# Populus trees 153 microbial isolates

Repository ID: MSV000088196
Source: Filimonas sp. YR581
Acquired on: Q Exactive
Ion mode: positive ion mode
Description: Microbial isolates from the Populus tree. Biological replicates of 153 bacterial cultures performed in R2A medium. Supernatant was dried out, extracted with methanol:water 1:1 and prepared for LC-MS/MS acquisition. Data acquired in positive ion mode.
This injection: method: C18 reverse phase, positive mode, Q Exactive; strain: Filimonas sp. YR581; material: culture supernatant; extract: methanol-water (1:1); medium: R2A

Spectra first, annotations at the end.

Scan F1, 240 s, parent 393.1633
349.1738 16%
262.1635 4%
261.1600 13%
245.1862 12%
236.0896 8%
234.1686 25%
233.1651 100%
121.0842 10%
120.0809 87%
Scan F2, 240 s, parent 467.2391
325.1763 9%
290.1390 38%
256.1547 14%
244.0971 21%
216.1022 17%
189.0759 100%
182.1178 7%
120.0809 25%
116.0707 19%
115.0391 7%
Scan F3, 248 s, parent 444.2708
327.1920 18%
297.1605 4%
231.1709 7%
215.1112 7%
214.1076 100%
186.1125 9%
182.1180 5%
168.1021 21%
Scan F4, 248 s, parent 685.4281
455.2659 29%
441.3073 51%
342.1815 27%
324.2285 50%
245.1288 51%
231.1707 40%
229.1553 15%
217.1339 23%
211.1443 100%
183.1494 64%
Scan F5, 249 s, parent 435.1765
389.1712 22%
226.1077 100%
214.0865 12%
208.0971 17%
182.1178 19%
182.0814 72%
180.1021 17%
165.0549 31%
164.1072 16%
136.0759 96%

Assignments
F1 (393.1633): C17H26N2NaO7+; most likely C17H26N2O7 as [M+Na]+. No structure assigned. Class: Carboxylic acids and derivatives. This ion alone may not settle the call.
Peak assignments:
  m/z 233.1651 C14H21N2O+
  m/z 236.0896 C10H15NNaO4+
  m/z 261.1600 C15H21N2O2+
  m/z 349.1738 C16H26N2NaO5+
F2 (467.2391): C23H35N2O8+; most likely C23H34N2O8 as [M+H]+. No structure assigned.
Peak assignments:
  m/z 115.0391 C5H7O3+
  m/z 116.0707 C5H10NO2+
  m/z 182.1178 C10H16NO2+
  m/z 189.0759 C8H13O5+
  m/z 216.1022 C13H14NO2+
  m/z 244.0971 C14H14NO3+
  m/z 256.1547 C13H22NO4+
  m/z 290.1390 C16H20NO4+
  m/z 325.1763 C16H25N2O5+
F3 (444.2708): C21H38N3O7+; most likely C21H37N3O7 as [M+H]+. No structure assigned.
Peak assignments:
  m/z 168.1021 C9H14NO2+
  m/z 182.1180 C10H16NO2+
  m/z 186.1125 C9H16NO3+
  m/z 214.1076 C10H16NO4+
  m/z 231.1709 C11H23N2O3+
  m/z 297.1605 C18H21N2O2+
  m/z 327.1920 C16H27N2O5+
F4 (685.4281): C36H57N6O7+; most likely C36H56N6O7 as [M+H]+. No structure assigned.
Ranked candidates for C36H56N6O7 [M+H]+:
  0.30 CCC(C)C(NC(=O)C(NC(=O)C1CCCN1C(=O)C(Cc1ccccc1)NC(=O)C1CCCN1)C(C)CC)C(=O)NC(C(=O)O)C(C)C
  0.70 none of these
Peak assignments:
  m/z 183.1494 C10H19N2O+
  m/z 211.1443 C11H19N2O2+
  m/z 217.1339 C13H17N2O+
  m/z 229.1553 C11H21N2O3+
  m/z 231.1707 C11H23N2O3+
  m/z 245.1288 C14H17N2O2+
  m/z 324.2285 C17H30N3O3+
  m/z 342.1815 C19H24N3O3+
  m/z 441.3073 C22H41N4O5+
  m/z 455.2659 C25H35N4O4+
F5 (435.1765): C21H27N2O8+; most likely C21H26N2O8 as [M+H]+. No structure assigned. Class: Carboxylic acids and derivatives.
Peak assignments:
  m/z 164.1072 C10H14NO+
  m/z 165.0549 C9H9O3+
  m/z 180.1021 C10H14NO2+
  m/z 182.0814 C9H12NO3+
  m/z 182.1178 C10H16NO2+
  m/z 208.0971 C11H14NO3+
  m/z 214.0865 C13H12NO2+
  m/z 226.1077 C11H16NO4+
  m/z 389.1712 C20H25N2O6+
